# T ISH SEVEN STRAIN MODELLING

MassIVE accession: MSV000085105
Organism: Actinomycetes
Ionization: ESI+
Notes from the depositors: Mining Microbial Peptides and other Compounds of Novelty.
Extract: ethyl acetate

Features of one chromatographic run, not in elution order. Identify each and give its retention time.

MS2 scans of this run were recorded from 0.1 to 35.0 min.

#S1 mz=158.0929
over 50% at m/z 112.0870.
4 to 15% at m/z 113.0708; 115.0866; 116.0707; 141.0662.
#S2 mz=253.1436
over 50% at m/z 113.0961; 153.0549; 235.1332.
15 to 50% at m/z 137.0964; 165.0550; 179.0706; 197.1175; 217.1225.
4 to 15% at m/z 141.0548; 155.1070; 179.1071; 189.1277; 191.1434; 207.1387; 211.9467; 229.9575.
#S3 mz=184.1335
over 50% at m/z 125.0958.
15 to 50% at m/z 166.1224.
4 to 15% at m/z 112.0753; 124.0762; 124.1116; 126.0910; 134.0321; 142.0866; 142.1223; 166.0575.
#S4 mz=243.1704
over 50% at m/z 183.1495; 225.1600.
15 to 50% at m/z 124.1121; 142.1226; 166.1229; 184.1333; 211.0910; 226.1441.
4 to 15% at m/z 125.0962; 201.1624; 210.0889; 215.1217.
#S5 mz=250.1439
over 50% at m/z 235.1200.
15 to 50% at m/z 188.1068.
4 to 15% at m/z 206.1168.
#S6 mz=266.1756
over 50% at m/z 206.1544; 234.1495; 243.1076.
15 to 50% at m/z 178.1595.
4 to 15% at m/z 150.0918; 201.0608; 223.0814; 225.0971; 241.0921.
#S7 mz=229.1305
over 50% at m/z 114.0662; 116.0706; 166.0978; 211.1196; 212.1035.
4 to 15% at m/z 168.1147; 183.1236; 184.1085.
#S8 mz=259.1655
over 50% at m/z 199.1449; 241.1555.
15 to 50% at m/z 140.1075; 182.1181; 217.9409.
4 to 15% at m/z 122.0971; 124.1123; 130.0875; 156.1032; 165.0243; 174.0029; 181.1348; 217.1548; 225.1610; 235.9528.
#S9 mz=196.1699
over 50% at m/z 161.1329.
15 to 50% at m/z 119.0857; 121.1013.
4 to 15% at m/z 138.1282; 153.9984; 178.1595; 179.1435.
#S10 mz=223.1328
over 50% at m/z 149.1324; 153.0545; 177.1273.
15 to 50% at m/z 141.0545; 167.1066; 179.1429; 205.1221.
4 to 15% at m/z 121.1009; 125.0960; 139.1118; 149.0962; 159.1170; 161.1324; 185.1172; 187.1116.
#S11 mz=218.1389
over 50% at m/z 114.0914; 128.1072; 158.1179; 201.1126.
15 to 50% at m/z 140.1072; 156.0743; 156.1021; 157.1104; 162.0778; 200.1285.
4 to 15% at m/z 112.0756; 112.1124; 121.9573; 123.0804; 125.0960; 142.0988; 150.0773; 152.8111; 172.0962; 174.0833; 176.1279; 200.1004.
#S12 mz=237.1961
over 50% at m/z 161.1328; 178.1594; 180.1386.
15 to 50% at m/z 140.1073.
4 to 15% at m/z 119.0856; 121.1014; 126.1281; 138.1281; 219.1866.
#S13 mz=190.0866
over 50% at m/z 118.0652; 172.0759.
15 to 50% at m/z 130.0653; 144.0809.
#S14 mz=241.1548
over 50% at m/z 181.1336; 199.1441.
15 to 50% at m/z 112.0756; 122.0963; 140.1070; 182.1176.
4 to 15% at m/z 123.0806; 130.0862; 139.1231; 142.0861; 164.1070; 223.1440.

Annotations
S1 (158.0929): Ion C6H12N3O2+, likely [M+H]+ of C6H11N3O2; structure open. (p = 0.93). tR 444 s.
Peaks: 112.0870 = C5H10N3+ (loss of CH2O2) | 113.0708 = C5H9N2O+ (loss of CH3NO) | 115.0866 = C5H11N2O+ (loss of HNCO) | 116.0707 = C5H10NO2+ (loss of CH2N2) | 141.0662 = C6H9N2O2+ (loss of NH3)
Ranked candidates for C6H11N3O2 [M+H]+: 39% 2-amino-5-(cyanoamino)pentanoic acid, N#CNCCCC(N)C(=O)O | 10% NC1=NCCCC(C(=O)O)N1 | 51% none of these
S2 (253.1436): Composition C14H21O4+; not identified further. tR 774 s.
Peaks: 113.0961 = C7H13O+ | 137.0964 = C9H13O+ | 141.0548 = C7H9O3+ | 153.0549 = C8H9O3+ | 155.1070 = C9H15O2+ (loss of C5H6O2) | 165.0550 = C9H9O3+ (loss of C5H12O) | 179.0706 = C10H11O3+ (loss of C4H10O) | 179.1071 = C11H15O2+ (loss of C3H6O2) | 189.1277 = C13H17O+ (loss of CH2O2 + H2O) | 191.1434 = C13H19O+ (loss of CH2O3) | 197.1175 = C11H17O3+ (loss of C3H4O) | 207.1387 = C13H19O2+ (loss of CH2O2) | 217.1225 = C14H17O2+ (loss of 2 H2O) | 235.1332 = C14H19O3+ (loss of H2O)
S3 (184.1335): Composition C10H18NO2+; not identified further. tR 647 s.
Peaks: 112.0753 = C6H10NO+ (loss of C4H8O) | 124.0762 = C7H10NO+ (loss of C3H8O) | 124.1116 = C8H14N+ (loss of C2H4O2) | 125.0958 = C8H13O+ (loss of C2H5NO) | 126.0910 = C7H12NO+ (loss of C3H6O) | 142.1223 = C8H16NO+ (loss of C2H2O) | 166.1224 = C10H16NO+ (loss of H2O)
S4 (243.1704): Ion C12H23N2O3+, likely [M+H]+ of C12H22N2O3; structure open. (p = 0.94). tR 572 s.
Peaks: 124.1121 = C8H14N+ | 125.0962 = C8H13O+ | 142.1226 = C8H16NO+ | 166.1229 = C10H16NO+ (loss of C2H7NO2) | 183.1495 = C10H19N2O+ (loss of C2H4O2) | 184.1333 = C10H18NO2+ (loss of C2H5NO) | 225.1600 = C12H21N2O2+ (loss of H2O) | 226.1441 = C12H20NO3+ (loss of NH3)
S5 (250.1439): Composition C14H20NO3+; not identified further. (p = 0.99). tR 753 s.
Peaks: 188.1068 = C12H14NO+ (loss of C2H6O2) | 206.1168 = C12H16NO2+ (loss of C2H4O)
S6 (266.1756): Ion C15H24NO3+, likely [M+H]+ of C15H23NO3; structure open. (p = 0.93). tR 790 s.
Peaks: 150.0918 = C9H12NO+ | 178.1595 = C12H20N+ (loss of C3H4O3) | 206.1544 = C13H20NO+ (loss of C2H4O2) | 234.1495 = C14H20NO2+ (loss of CH4O)
S7 (229.1305): Ion C9H17N4O3+, likely [M+H]+ of C9H16N4O3; structure open. tR 298 s.
Peaks: 114.0662 = C4H8N3O+ | 116.0706 = C5H10NO2+ | 166.0978 = C8H12N3O+ (loss of CH5NO2) | 183.1236 = C8H15N4O+ (loss of CH2O2) | 184.1085 = C8H14N3O2+ (loss of CH3NO) | 211.1196 = C9H15N4O2+ (loss of H2O) | 212.1035 = C9H14N3O3+ (loss of NH3)
S8 (259.1655): Ion C12H23N2O4+, likely [M+H]+ of C12H22N2O4; structure open. tR 609 s.
Peaks: 124.1123 = C8H14N+ | 217.1548 = C10H21N2O3+ (loss of C2H2O) | 241.1555 = C12H21N2O3+ (loss of H2O)
S9 (196.1699): Composition C12H22NO+; not identified further. tR 586 s.
Peaks: 119.0857 = C9H11+ (loss of C3H11NO) | 121.1013 = C9H13+ (loss of C3H9NO) | 138.1282 = C9H16N+ (loss of C3H6O) | 161.1329 = C12H17+ (loss of H2O + NH3) | 178.1595 = C12H20N+ (loss of H2O) | 179.1435 = C12H19O+ (loss of NH3)
S10 (223.1328): Ion C13H19O3+, likely [M+H]+ of C13H18O3; structure open. (p = 0.87). tR 889 s.
Peaks: 121.1009 = C9H13+ | 125.0960 = C8H13O+ (loss of C5H6O2) | 141.0545 = C7H9O3+ (loss of C6H10) | 149.0962 = C10H13O+ (loss of C3H6O2) | 149.1324 = C11H17+ (loss of C2H2O3) | 153.0545 = C8H9O3+ (loss of C5H10) | 159.1170 = C12H15+ (loss of CH2O2 + H2O) | 161.1324 = C12H17+ (loss of CH2O3) | 167.1066 = C10H15O2+ (loss of C3H4O) | 177.1273 = C12H17O+ (loss of CH2O2) | 179.1429 = C12H19O+ (loss of CO2) | 185.1172 = C10H17O3+ (loss of C3H2) | 187.1116 = C13H15O+ (loss of 2 H2O) | 205.1221 = C13H17O2+ (loss of H2O)
S11 (218.1389): Composition C10H20NO4+; not identified further. tR 745 s.
Peaks: 112.0756 = C6H10NO+ | 112.1124 = C7H14N+ | 114.0914 = C6H12NO+ | 125.0960 = C8H13O+ (loss of C2H7NO3) | 128.1072 = C7H14NO+ (loss of C3H6O3) | 156.1021 = C8H14NO2+ (loss of C2H6O2) | 158.1179 = C8H16NO2+ (loss of C2H4O2) | 172.0962 = C8H14NO3+ (loss of C2H6O) | 176.1279 = C8H18NO3+ (loss of C2H2O) | 200.1285 = C10H18NO3+ (loss of H2O) | 201.1126 = C10H17O4+ (loss of NH3)
S12 (237.1961): Ion formula probably C14H25N2O+. (p = 0.52). tR 540 s.
Peaks: 119.0856 = C9H11+ | 121.1014 = C9H13+ | 126.1281 = C8H16N+ | 138.1281 = C9H16N+ (loss of C5H9NO) | 161.1328 = C12H17+ (loss of C2H8N2O) | 178.1594 = C12H20N+ (loss of C2H5NO) | 180.1386 = C11H18NO+ (loss of C3H7N) | 219.1866 = C14H23N2+ (loss of H2O)
S13 (190.0866): Ion C11H12NO2+, likely [M+H]+ of C11H11NO2; structure open. tR 618 s.
Peaks: 118.0652 = C8H8N+ (loss of C3H4O2) | 130.0653 = C9H8N+ (loss of C2H4O2) | 144.0809 = C10H10N+ (loss of CH2O2) | 172.0759 = C11H10NO+ (loss of H2O)
S14 (241.1548): Composition C12H21N2O3+; not identified further. (p = 0.99). tR 523 s.
Peaks: 112.0756 = C6H10NO+ | 223.1440 = C12H19N2O2+ (loss of H2O)
